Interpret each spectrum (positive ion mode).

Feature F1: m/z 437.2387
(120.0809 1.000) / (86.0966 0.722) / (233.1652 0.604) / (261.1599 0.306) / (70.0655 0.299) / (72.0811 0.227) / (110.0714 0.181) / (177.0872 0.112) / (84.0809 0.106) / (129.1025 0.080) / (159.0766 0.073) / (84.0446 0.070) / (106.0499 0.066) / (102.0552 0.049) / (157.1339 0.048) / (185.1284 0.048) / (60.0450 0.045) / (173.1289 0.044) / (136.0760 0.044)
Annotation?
Ion C21H33N4O6+, likely [M+H]+ of C21H32N4O6; structure open. Likely class: Polypeptides. Estimated probability 0.99. Elutes at 2.2 min.
Possible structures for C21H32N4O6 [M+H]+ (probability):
- CC(C)CC(NC(=O)C(N)Cc1ccccc1)C(=O)NC(C)C(=O)NC(CO)C(=O)O (in silico) 0.13
- CCC(C)C(NC(=O)C(N)Cc1ccccc1)C(=O)NC(C)C(=O)NC(CO)C(=O)O (in silico) 0.04
- other 0.83
Peak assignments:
- 60.0450 C2H6NO+
- 70.0655 C4H8N+
- 72.0811 C4H10N+
- 84.0446 C4H6NO+
- 84.0809 C5H10N+
- 86.0966 C5H12N+
- 102.0552 C4H8NO2+
- 106.0499 C3H8NO3+
- 110.0714 C5H8N3+
- 120.0809 C8H10N+
- 136.0760 C8H10NO+
- 157.1339 C8H17N2O+
- 159.0766 C6H11N2O3+
- 173.1289 C8H17N2O2+
- 177.0872 C6H13N2O4+
- 185.1284 C9H17N2O2+
- 233.1652 C14H21N2O+
- 261.1599 C15H21N2O2+ (C6H12N2O4 lost)

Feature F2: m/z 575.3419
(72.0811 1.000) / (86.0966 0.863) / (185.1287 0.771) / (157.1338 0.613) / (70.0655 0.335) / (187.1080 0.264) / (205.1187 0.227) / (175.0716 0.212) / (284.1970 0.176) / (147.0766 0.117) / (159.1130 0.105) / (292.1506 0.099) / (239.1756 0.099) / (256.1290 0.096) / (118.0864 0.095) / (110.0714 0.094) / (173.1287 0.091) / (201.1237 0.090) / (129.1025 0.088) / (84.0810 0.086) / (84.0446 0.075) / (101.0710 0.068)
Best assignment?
Ion C25H47N6O9+, likely [M+H]+ of C25H46N6O9; structure open. Likely class: Polypeptides. Estimated probability 0.95. Elutes at 2.6 min.
Possible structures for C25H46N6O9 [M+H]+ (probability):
- CC(C)CC(NC(=O)C(C)N)C(=O)NC(C(=O)NC(CO)C(=O)NC(CO)C(=O)NC(C(=O)O)C(C)C)C(C)C (in silico) 0.15
- other 0.85
Peak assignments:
- 70.0655 C4H8N+
- 72.0811 C4H10N+
- 84.0446 C4H6NO+
- 84.0810 C5H10N+
- 86.0966 C5H12N+
- 101.0710 C4H9N2O+
- 110.0714 C5H8N3+
- 118.0864 C5H12NO2+
- 147.0766 C5H11N2O3+
- 157.1338 C8H17N2O+
- 159.1130 C7H15N2O2+
- 173.1287 C8H17N2O2+
- 175.0716 C6H11N2O4+
- 185.1287 C9H17N2O2+
- 187.1080 C8H15N2O3+
- 201.1237 C9H17N2O3+
- 205.1187 C8H17N2O4+
- 239.1756 C13H23N2O2+
- 256.1290 C11H18N3O4+
- 284.1970 C14H26N3O3+
- 292.1506 C11H22N3O6+

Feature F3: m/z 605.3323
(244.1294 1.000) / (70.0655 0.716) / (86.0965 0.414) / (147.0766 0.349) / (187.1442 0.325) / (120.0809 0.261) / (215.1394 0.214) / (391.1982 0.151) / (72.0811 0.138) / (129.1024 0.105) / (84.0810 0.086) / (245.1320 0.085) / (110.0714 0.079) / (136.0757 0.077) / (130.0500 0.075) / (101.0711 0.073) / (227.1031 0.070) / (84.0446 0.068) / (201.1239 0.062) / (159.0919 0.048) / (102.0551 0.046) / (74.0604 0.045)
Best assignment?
Ion C29H45N6O8+, likely [M+H]+ of C29H44N6O8; structure open. Likely class: Polypeptides. Estimated probability 0.94. Elutes at 2.8 min.
Peak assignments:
- 70.0655 C4H8N+
- 72.0811 C4H10N+
- 74.0604 C3H8NO+
- 84.0446 C4H6NO+
- 84.0810 C5H10N+
- 86.0965 C5H12N+
- 101.0711 C4H9N2O+
- 102.0551 C4H8NO2+
- 110.0714 C5H8N3+
- 120.0809 C8H10N+
- 130.0500 C5H8NO3+
- 136.0757 C8H10NO+
- 147.0766 C5H11N2O3+
- 159.0919 C10H11N2+
- 187.1442 C9H19N2O2+
- 201.1239 C9H17N2O3+
- 215.1394 C10H19N2O3+
- 227.1031 C10H15N2O4+
- 244.1294 C10H18N3O4+
- 391.1982 C19H27N4O5+

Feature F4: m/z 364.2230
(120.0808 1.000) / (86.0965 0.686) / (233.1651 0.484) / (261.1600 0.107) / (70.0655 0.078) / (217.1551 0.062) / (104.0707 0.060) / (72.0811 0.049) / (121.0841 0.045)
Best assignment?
Ion C19H30N3O4+, likely [M+H]+ of C19H29N3O4; structure open. Estimated probability 0.96. Elutes at 3.0 min.
Peak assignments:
- 70.0655 C4H8N+
- 72.0811 C4H10N+
- 86.0965 C5H12N+
- 104.0707 C4H10NO2+
- 120.0808 C8H10N+
- 217.1551 C10H21N2O3+ (C9H9NO lost)
- 233.1651 C14H21N2O+ (C5H9NO3 lost)
- 261.1600 C15H21N2O2+ (C4H9NO2 lost)

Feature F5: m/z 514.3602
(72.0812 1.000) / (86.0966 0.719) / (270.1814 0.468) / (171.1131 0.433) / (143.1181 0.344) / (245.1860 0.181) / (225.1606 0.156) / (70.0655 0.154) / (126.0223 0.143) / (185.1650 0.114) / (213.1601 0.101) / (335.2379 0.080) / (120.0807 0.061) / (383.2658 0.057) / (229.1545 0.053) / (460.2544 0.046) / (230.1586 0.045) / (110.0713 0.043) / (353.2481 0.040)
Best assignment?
Ion C25H48N5O6+, likely [M+H]+ of C25H47N5O6; structure open. Likely class: Carboxylic acids and derivatives. Estimated probability 0.99. Elutes at 3.6 min.
Peak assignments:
- 70.0655 C4H8N+
- 72.0812 C4H10N+
- 86.0966 C5H12N+
- 110.0713 C5H8N3+
- 120.0807 C8H10N+
- 143.1181 C7H15N2O+
- 171.1131 C8H15N2O2+
- 185.1650 C10H21N2O+
- 213.1601 C11H21N2O2+
- 225.1606 C12H21N2O2+
- 229.1545 C11H21N2O3+
- 245.1860 C12H25N2O3+
- 270.1814 C13H24N3O3+
- 383.2658 C19H35N4O4+ (C6H13NO2 lost)

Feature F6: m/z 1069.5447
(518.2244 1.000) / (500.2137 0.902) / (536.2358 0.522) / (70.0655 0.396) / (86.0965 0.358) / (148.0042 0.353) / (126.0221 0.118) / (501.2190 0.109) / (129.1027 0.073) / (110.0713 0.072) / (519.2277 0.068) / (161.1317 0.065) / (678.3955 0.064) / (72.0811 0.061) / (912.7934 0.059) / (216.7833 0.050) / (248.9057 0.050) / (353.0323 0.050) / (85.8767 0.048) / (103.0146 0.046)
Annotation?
Ion formula C52H90KN2O14S2+; adduct and structure open. This ion alone may not settle the call. Estimated probability 0.97. Elutes at 3.7 min.
Peak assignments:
- 70.0655 C4H8N+
- 72.0811 C4H10N+
- 86.0965 C5H12N+
- 103.0146 C2H3N2O3+
- 126.0221 C2H8NO3S+
- 148.0042 C5H5KN2O+•
- 161.1317 C12H17+

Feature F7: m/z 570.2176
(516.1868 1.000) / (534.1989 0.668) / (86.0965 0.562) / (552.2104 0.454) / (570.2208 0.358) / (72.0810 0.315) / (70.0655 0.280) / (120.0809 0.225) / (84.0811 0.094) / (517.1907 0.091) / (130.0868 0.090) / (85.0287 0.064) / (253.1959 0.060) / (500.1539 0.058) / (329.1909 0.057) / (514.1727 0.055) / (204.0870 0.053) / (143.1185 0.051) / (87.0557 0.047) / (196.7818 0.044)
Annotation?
Precursor ion composition C26H36NO13+; no structure assigned. Elutes at 4.2 min.
Peak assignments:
- 70.0655 C4H8N+
- 72.0810 C4H10N+
- 84.0811 C5H10N+
- 85.0287 C4H5O2+
- 86.0965 C5H12N+
- 120.0809 C8H10N+
- 130.0868 C6H12NO2+
- 204.0870 C8H14NO5+
- 253.1959 C19H25+
- 329.1909 C24H25O+
- 500.1539 C25H26NO10+ (CH10O3 lost)
- 516.1868 C26H30NO10+ (3 H2O lost)
- 534.1989 C26H32NO11+ (2 H2O lost)
- 552.2104 C26H34NO12+ (H2O lost)
- 570.2208 C26H36NO13+ (precursor)

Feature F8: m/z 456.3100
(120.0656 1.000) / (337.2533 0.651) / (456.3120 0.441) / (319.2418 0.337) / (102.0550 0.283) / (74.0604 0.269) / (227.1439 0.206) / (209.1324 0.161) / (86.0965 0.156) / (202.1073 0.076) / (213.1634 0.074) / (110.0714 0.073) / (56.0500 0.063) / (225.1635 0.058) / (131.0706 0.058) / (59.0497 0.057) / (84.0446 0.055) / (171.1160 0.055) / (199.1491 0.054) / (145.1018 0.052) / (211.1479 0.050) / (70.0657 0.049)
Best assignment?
Ion C28H42NO4+, likely [M+H-2H2O]+ of C28H45NO6; structure open. Likely class: Steroids and steroid derivatives. Estimated probability 0.89. Elutes at 4.4 min.
Peak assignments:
- 56.0500 C3H6N+
- 59.0497 C3H7O+
- 70.0657 C4H8N+
- 74.0604 C3H8NO+
- 84.0446 C4H6NO+
- 86.0965 C5H12N+
- 102.0550 C4H8NO2+
- 120.0656 C4H10NO3+
- 131.0706 C6H11O3+
- 145.1018 C11H13+
- 199.1491 C15H19+
- 202.1073 C9H16NO4+
- 209.1324 C16H17+
- 211.1479 C16H19+
- 213.1634 C16H21+
- 225.1635 C17H21+
- 227.1439 C16H19O+
- 319.2418 C24H31+ (C4H11NO4 lost)
- 337.2533 C24H33O+ (C4H9NO3 lost)
- 456.3120 C28H42NO4+ (precursor)

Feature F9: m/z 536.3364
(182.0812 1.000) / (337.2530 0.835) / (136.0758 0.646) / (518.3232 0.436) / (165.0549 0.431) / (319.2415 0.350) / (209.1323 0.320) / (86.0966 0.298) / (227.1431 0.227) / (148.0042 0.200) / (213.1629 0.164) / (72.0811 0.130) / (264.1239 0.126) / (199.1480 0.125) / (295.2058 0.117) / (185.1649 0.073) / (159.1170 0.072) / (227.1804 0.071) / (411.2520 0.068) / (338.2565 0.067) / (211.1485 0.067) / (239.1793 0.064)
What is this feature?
Ion formula C33H46NO5+; adduct and structure open. Likely class: Steroids and steroid derivatives. Estimated probability 1.00. Elutes at 4.7 min.
Peak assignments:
- 72.0811 C4H10N+
- 86.0966 C5H12N+
- 136.0758 C8H10NO+
- 159.1170 C12H15+
- 165.0549 C9H9O3+
- 182.0812 C9H12NO3+
- 199.1480 C15H19+
- 209.1323 C16H17+
- 211.1485 C16H19+
- 227.1431 C16H19O+
- 227.1804 C17H23+
- 239.1793 C18H23+
- 264.1239 C14H18NO4+
- 295.2058 C21H27O+
- 319.2415 C24H31+
- 337.2530 C24H33O+ (C9H13NO4 lost)
- 411.2520 C26H35O4+ (C7H11NO lost)

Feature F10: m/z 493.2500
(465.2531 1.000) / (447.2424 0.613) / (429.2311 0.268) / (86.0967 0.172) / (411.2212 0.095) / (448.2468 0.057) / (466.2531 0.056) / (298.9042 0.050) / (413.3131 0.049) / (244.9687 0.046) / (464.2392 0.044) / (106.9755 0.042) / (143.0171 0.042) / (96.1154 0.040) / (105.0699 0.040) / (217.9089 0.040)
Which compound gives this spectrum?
Unassigned. Elutes at 4.7 min.

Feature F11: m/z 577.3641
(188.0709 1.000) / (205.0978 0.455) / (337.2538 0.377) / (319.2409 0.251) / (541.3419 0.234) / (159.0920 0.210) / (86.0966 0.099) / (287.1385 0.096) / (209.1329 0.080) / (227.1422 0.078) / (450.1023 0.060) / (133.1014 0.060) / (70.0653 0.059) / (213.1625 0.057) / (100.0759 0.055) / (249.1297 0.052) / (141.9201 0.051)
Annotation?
Ion formula C35H49N2O5+; adduct and structure open. Likely class: Steroids and steroid derivatives. Estimated probability 1.00. Elutes at 5.2 min.
Peak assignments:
- 70.0653 C4H8N+
- 86.0966 C5H12N+
- 100.0759 C5H10NO+
- 133.1014 C10H13+
- 159.0920 C10H11N2+
- 188.0709 C11H10NO2+
- 205.0978 C11H13N2O2+
- 209.1329 C16H17+
- 227.1422 C16H19O+
- 287.1385 C16H19N2O3+
- 319.2409 C24H31+
- 337.2538 C24H33O+
- 541.3419 C35H45N2O3+ (2 H2O lost)

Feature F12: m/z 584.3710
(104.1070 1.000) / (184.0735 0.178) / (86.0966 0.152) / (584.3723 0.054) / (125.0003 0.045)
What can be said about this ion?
Ion formula probably C31H55NO7P+. Likely class: Glycerophospholipids. Estimated probability 0.78. Elutes at 6.0 min.
Peak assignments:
- 86.0966 C5H12N+
- 104.1070 C5H14NO+
- 125.0003 C2H6O4P+
- 184.0735 C5H15NO4P+
- 584.3723 C31H55NO7P+ (precursor)

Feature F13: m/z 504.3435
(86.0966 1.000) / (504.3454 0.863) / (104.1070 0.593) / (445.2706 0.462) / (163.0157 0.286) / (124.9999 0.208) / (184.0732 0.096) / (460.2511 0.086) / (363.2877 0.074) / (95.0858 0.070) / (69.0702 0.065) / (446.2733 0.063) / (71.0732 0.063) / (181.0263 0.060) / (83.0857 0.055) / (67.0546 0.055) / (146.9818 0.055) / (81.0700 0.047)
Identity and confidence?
Ion formula C24H52NNaO6P+; adduct and structure open. Likely class: Glycerophospholipids. This ion alone may not settle the call. Estimated probability 0.98. Elutes at 6.3 min.
Peak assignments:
- 67.0546 C5H7+
- 69.0702 C5H9+
- 81.0700 C6H9+
- 83.0857 C6H11+
- 86.0966 C5H12N+
- 95.0858 C7H11+
- 104.1070 C5H14NO+
- 146.9818 C2H5NaO4P+
- 445.2706 C21H43NaO6P+ (C3H9N lost)
- 504.3454 C24H52NNaO6P+ (precursor)

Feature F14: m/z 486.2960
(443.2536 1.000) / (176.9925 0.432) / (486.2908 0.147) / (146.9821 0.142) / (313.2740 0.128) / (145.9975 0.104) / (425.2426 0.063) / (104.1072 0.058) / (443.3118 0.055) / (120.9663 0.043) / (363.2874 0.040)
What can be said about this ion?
Ion formula C23H46NNaO6P+; adduct and structure open. Likely class: Glycerophospholipids. Estimated probability 1.00. Elutes at 6.5 min.
Peak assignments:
- 104.1072 C5H14NO+
- 145.9975 C2H6NNaO3P+
- 146.9821 C2H5NaO4P+
- 176.9925 C3H7NaO5P+
- 313.2740 C19H37O3+ (C4H9NNaO3P lost)
- 363.2874 C21H40NaO3+ (C2H6NO3P lost)
- 425.2426 C21H39NaO5P+ (C2H7NO lost)
- 443.2536 C21H41NaO6P+ (C2H5N lost)
- 486.2908 C23H46NNaO6P+ (precursor)

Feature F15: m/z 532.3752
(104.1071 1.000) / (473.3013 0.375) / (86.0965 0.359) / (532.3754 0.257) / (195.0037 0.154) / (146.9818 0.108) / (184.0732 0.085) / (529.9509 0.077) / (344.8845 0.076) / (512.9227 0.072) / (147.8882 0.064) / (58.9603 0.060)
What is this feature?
Tentative: LPC O-18:0 (C26H56NO6P, [M+Na]+). Belongs to ether lysophosphatidylcholine. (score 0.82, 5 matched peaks). Elutes at 7.0 min.
Peak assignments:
- 86.0965 C5H12N+
- 104.1071 C5H14NO+
- 146.9818 C2H5NaO4P+
- 473.3013 C23H47NaO6P+ (C3H9N lost)
- 532.3754 C26H56NNaO6P+ (precursor)

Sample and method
Species: Mus musculus
Mass spectrometer: Q Exactive
Study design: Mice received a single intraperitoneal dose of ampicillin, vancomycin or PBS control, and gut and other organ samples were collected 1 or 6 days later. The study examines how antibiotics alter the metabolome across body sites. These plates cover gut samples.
Sample metadata: material: jejunum; extract: methanol-water (1:1); method: reverse phase C18, positive ESI, Q Exactive
Title: ABX 3D Mouse Plates 1-16
